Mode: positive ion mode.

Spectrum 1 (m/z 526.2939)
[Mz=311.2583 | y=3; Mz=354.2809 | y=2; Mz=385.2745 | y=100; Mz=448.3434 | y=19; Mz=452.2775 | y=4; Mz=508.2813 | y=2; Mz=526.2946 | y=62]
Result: Lipid: LPE 22:6 (C27H44NO7P, [M+H]+). Eluted at 75 s.
Peak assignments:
- 526.2946 C27H45NO7P+ (precursor)
- 385.2745 C25H37O3+ loss of C2H8NO4P

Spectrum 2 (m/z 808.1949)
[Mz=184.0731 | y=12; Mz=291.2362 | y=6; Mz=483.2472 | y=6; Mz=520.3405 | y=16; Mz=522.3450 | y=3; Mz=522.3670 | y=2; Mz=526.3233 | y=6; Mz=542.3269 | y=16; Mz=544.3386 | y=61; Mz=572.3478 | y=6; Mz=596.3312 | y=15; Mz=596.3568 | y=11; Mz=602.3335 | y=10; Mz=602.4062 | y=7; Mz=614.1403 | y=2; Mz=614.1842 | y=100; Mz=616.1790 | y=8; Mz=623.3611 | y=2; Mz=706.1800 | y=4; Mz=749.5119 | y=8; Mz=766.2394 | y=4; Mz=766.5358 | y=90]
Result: No confident match or formula. Eluted at 78 s.

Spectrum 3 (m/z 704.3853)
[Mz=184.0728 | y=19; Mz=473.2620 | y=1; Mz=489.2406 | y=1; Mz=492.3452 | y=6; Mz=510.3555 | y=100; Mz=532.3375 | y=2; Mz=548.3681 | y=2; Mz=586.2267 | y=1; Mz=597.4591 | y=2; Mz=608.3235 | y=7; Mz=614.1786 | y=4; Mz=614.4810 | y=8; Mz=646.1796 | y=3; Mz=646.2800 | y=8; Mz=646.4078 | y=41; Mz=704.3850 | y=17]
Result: Unassigned. Eluted at 123 s.

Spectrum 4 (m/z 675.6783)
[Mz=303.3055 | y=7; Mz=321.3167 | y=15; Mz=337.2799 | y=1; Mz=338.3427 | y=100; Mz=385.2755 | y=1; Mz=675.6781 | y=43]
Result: The ion is C44H87N2O2+. Eluted at 270 s.
Peak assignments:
- 675.6781 C44H87N2O2+ (precursor)
- 338.3427 C22H44NO+
- 321.3167 C22H41O+
- 303.3055 C22H39+

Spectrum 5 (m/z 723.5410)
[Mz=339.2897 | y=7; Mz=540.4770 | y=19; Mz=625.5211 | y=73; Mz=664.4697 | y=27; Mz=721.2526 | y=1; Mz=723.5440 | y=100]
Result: C39H77N2NaO6P+; most likely C39H77N2O6P as [M+Na]+. No structure assigned. Class: Sphingolipids. Eluted at 320 s.
Peak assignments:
- 723.5440 C39H77N2NaO6P+ (precursor)
- 664.4697 C36H68NNaO6P+ loss of C3H9N

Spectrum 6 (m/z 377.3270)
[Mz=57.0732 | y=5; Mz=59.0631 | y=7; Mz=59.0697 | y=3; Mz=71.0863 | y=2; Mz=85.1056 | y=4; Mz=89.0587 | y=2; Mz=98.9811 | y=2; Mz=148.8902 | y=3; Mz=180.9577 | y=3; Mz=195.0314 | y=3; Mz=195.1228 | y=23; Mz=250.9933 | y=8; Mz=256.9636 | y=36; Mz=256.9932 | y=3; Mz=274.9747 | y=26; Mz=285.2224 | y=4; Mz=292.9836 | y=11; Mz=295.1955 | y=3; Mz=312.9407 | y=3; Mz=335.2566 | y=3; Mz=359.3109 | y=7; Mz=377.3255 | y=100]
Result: Unknown. Eluted at 106 s.

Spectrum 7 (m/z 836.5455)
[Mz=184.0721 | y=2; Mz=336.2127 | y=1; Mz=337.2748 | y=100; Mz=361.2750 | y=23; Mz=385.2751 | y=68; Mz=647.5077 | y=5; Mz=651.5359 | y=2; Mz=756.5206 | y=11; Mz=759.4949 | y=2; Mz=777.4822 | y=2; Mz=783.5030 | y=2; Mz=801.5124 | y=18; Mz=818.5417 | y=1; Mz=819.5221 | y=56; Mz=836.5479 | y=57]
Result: C46H79NO10P+; most likely C46H75O10P as [M+NH4]+. No structure assigned. Class: Glycerophospholipids. Eluted at 278 s.
Peak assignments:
- 836.5479 C46H79NO10P+ (precursor)
- 756.5206 C41H75NO9P+ loss of C5H4O
- 385.2751 C25H37O3+
- 361.2750 C23H37O3+
- 337.2748 C21H37O3+

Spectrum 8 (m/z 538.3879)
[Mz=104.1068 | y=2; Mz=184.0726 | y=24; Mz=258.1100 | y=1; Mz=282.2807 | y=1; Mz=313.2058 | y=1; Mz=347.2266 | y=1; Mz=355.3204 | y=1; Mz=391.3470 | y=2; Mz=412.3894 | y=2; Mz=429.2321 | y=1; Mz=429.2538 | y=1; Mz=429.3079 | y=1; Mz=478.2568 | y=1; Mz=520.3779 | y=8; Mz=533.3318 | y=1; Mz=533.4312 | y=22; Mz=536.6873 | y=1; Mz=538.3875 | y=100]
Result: LPC 19:0, C27H56NO7P, [M+H]+; lysophosphatidylcholine by its class-specific fragments. Eluted at 165 s.
Peak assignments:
- 538.3875 C27H57NO7P+ (precursor)
- 520.3779 C27H55NO6P+ loss of H2O
- 184.0726 C5H15NO4P+
- 104.1068 C5H14NO+

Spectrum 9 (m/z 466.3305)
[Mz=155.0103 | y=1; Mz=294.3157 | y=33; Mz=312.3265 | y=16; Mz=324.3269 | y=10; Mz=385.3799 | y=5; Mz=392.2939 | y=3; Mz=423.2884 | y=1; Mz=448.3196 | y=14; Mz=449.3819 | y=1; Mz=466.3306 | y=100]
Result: C23H49NO6P+; most likely C23H48NO6P as [M+H]+. No structure assigned. Class: Glycerophospholipids. Eluted at 177 s.
Peak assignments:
- 466.3306 C23H49NO6P+ (precursor)
- 448.3196 C23H47NO5P+ loss of H2O
- 392.2939 C20H43NO4P+ loss of C3H6O2
- 324.3269 C21H42NO+ loss of C2H7O5P
- 312.3265 C20H42NO+ loss of C3H7O5P
- 294.3157 C20H40N+ loss of C3H9O6P

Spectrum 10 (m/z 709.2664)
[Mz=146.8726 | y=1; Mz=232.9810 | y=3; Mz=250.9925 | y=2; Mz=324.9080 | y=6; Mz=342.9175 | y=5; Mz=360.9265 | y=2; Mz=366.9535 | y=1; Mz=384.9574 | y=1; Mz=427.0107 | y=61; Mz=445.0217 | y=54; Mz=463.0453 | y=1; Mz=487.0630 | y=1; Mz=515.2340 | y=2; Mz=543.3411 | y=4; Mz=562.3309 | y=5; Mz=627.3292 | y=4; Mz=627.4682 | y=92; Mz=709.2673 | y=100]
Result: No confident match or formula. Eluted at 148 s.

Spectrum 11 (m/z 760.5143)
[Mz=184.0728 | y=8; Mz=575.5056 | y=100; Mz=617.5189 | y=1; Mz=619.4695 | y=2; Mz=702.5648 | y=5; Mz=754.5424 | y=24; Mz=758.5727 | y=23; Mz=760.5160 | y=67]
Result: Level 3: PS 34:2 | C40H74NO10P | [M+H]+. Eluted at 317 s.
Peak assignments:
- 760.5160 C40H75NO10P+ (precursor)
- 575.5056 C37H67O4+ loss of C3H8NO6P

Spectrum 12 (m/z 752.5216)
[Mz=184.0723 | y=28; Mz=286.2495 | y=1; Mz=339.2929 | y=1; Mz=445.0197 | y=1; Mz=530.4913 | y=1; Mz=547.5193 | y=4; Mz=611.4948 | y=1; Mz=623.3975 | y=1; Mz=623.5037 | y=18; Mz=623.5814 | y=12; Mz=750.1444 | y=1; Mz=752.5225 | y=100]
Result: [M+H]+ of PC 34:5, C42H74NO8P (rule-based lipid annotation). Only the total of carbons and double bonds is known. Eluted at 296 s.
Peak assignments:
- 752.5225 C42H75NO8P+ (precursor)
- 184.0723 C5H15NO4P+

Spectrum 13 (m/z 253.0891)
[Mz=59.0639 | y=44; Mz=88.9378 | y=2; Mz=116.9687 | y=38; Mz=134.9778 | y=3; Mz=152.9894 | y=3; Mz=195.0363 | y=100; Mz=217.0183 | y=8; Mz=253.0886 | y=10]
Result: Not annotated. Eluted at 136 s.

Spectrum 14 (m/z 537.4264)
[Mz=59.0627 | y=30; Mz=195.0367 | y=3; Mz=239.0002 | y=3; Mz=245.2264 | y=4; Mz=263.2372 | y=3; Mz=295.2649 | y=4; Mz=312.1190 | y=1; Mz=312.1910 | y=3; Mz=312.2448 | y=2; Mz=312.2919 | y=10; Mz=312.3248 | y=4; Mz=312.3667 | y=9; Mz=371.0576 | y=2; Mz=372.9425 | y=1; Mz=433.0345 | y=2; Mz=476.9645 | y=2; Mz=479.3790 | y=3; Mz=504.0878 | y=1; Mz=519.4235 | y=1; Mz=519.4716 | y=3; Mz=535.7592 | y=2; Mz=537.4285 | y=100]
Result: Not annotated. Eluted at 250 s.

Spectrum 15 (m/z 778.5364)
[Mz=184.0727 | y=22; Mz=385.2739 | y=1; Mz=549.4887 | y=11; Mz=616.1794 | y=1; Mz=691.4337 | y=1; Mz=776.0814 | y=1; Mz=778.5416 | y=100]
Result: PC 36:6, C44H76NO8P, [M+H]+; phosphatidylcholine by its class-specific fragments. Eluted at 306 s.
Peak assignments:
- 778.5416 C44H77NO8P+ (precursor)
- 549.4887 C35H65O4+
- 385.2739 C25H37O3+
- 184.0727 C5H15NO4P+

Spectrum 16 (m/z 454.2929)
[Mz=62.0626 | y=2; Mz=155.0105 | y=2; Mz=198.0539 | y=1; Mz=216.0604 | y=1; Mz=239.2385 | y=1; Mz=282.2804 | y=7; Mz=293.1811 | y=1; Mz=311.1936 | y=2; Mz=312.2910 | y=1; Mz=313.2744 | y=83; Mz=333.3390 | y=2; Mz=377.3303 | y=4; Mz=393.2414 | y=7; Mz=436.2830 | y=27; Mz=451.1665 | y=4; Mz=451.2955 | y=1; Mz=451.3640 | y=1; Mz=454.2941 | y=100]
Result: [M+H]+ of LPE 16:0, C21H44NO7P (rule-based lipid annotation). Eluted at 105 s.
Peak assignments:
- 454.2941 C21H45NO7P+ (precursor)
- 436.2830 C21H43NO6P+ loss of H2O
- 393.2414 C19H38O6P+ loss of C2H7NO
- 313.2744 C19H37O3+ loss of C2H8NO4P
- 282.2804 C18H36NO+ loss of C3H9O6P

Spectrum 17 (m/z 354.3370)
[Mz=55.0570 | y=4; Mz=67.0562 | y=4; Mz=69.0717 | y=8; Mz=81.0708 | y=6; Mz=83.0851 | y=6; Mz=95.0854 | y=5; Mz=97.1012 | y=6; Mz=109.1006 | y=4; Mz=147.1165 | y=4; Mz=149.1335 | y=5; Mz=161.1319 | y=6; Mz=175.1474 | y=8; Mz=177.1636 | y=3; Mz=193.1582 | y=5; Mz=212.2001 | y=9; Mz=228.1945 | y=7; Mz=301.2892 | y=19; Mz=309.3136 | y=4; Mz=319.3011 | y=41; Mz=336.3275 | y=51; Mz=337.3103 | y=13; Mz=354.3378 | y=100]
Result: The ion is C22H44NO2+. Eluted at 159 s.
Peak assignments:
- 354.3378 C22H44NO2+ (precursor)
- 337.3103 C22H41O2+ loss of NH3
- 336.3275 C22H42NO+ loss of H2O
- 319.3011 C22H39O+ loss of H2O + NH3
- 309.3136 C21H41O+ loss of CH3NO
- 301.2892 C22H37+ loss of 2 H2O + NH3
- 228.1945 C13H26NO2+ loss of C9H18
- 212.2001 C13H26NO+ loss of C9H18O
- 193.1582 C13H21O+ loss of C9H23NO
- 177.1636 C13H21+ loss of C9H23NO2
- 175.1474 C13H19+ loss of C9H25NO2
- 161.1319 C12H17+ loss of C10H27NO2
- 147.1165 C11H15+
- 109.1006 C8H13+
- 97.1012 C7H13+
- 95.0854 C7H11+
- 83.0851 C6H11+
- 81.0708 C6H9+

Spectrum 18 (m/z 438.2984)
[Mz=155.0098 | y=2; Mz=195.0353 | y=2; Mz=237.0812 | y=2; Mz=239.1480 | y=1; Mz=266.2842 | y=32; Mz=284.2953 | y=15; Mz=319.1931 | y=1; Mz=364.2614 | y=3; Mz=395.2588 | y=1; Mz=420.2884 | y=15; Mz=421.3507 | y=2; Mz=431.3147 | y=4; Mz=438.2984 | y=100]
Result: [M+H]+ of C21H44NO6P. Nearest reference: LPE O-16:1; the fit is partial. Double-bond position and branching are not determined. Eluted at 119 s.
Peak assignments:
- 438.2984 C21H45NO6P+ (precursor)
- 420.2884 C21H43NO5P+ loss of H2O
- 364.2614 C18H39NO4P+ loss of C3H6O2
- 284.2953 C18H38NO+ loss of C3H7O5P
- 266.2842 C18H36N+ loss of C3H9O6P
- 155.0098 C3H8O5P+

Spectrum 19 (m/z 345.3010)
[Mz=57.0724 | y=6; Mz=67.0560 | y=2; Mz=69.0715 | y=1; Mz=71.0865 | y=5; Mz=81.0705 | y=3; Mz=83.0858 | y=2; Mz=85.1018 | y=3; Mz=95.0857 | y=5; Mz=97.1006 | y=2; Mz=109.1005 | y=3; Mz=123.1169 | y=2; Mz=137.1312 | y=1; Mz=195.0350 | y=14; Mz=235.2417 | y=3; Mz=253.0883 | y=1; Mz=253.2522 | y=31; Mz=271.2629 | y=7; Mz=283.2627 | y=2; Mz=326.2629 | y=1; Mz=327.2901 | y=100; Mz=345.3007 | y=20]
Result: The ion is C20H41O4+. Class: Glycerolipids. Eluted at 190 s.
Peak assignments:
- 345.3007 C20H41O4+ (precursor)
- 327.2901 C20H39O3+ loss of H2O
- 271.2629 C17H35O2+ loss of C3H6O2
- 253.2522 C17H33O+ loss of C3H8O3
- 95.0857 C7H11+
- 71.0865 C5H11+

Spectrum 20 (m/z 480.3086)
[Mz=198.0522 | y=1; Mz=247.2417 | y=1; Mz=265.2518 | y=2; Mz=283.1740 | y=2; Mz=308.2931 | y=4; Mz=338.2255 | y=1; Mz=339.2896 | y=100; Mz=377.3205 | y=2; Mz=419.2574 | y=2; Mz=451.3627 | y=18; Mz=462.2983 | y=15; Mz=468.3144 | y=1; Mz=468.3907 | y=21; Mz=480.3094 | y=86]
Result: Fragments are those of a lysophosphatidylethanolamine. Mass fits LPE 18:1, C23H46NO7P, as [M+H]+. Eluted at 107 s.
Peak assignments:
- 480.3094 C23H47NO7P+ (precursor)
- 462.2983 C23H45NO6P+ loss of H2O
- 339.2896 C21H39O3+ loss of C2H8NO4P
- 308.2931 C20H38NO+ loss of C3H9O6P

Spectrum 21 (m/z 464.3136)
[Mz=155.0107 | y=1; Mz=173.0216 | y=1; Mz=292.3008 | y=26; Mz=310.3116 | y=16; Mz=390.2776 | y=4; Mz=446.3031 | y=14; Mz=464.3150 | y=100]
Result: Lipid LPE O-18:2 (C23H46NO6P, [M+H]+); chains and positions are not fixed. Eluted at 129 s.
Peak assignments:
- 464.3150 C23H47NO6P+ (precursor)
- 446.3031 C23H45NO5P+ loss of H2O
- 390.2776 C20H41NO4P+ loss of C3H6O2
- 310.3116 C20H40NO+ loss of C3H7O5P
- 292.3008 C20H38N+ loss of C3H9O6P

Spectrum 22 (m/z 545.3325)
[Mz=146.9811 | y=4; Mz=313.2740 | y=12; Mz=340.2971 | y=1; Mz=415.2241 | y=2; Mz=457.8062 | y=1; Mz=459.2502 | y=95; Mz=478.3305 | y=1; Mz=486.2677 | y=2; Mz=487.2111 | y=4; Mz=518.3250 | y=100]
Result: Not annotated. Eluted at 99 s.

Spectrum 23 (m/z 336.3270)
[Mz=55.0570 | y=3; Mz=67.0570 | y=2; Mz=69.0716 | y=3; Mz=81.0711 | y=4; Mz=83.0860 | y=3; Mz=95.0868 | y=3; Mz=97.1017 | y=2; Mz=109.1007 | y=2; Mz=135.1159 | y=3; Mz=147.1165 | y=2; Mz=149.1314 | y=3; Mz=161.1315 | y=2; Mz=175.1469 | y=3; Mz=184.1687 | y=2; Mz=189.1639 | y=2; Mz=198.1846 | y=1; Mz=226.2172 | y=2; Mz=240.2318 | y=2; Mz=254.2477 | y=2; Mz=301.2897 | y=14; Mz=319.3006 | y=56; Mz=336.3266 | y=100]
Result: The ion is C22H42NO+. Eluted at 231 s.
Peak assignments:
- 336.3266 C22H42NO+ (precursor)
- 319.3006 C22H39O+ loss of NH3
- 301.2897 C22H37+ loss of H2O + NH3
- 254.2477 C16H32NO+ loss of C6H10
- 240.2318 C15H30NO+ loss of C7H12
- 161.1315 C12H17+ loss of C10H25NO
- 147.1165 C11H15+ loss of C11H27NO
- 135.1159 C10H15+
- 83.0860 C6H11+

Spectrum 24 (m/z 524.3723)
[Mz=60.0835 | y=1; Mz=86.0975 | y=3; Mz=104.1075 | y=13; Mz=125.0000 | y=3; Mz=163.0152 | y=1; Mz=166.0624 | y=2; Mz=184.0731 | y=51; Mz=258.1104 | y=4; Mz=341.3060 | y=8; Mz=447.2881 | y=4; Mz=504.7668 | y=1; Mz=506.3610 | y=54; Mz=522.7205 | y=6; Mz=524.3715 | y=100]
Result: Lipid: LPC 18:0 (C26H54NO7P, [M+H]+). Eluted at 146 s.
Peak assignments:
- 524.3715 C26H55NO7P+ (precursor)
- 506.3610 C26H53NO6P+ loss of H2O
- 447.2881 C23H44O6P+ loss of C3H11NO
- 341.3060 C21H41O3+ loss of C5H14NO4P
- 258.1104 C8H21NO6P+
- 184.0731 C5H15NO4P+
- 125.0000 C2H6O4P+
- 104.1075 C5H14NO+

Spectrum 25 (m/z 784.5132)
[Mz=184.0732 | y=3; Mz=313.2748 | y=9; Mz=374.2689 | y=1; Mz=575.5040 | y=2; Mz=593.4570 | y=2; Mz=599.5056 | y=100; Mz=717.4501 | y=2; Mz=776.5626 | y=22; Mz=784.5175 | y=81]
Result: phosphatidylserine; PS 36:4; C42H74NO10P; [M+H]+. Eluted at 318 s.
Peak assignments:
- 784.5175 C42H75NO10P+ (precursor)
- 599.5056 C39H67O4+ loss of C3H8NO6P
- 313.2748 C19H37O3+

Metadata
Organism or sample type: Rattus norvegicus
Preparation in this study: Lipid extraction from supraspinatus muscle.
Material: supraspinatus muscle
Setting: right shoulder
Time: 30 days after surgery
Health: rotator cuff tear
Dataset: Metabolomics Workbench ST000666 - GNPS - Rat Rotator Cuff Lipidomics
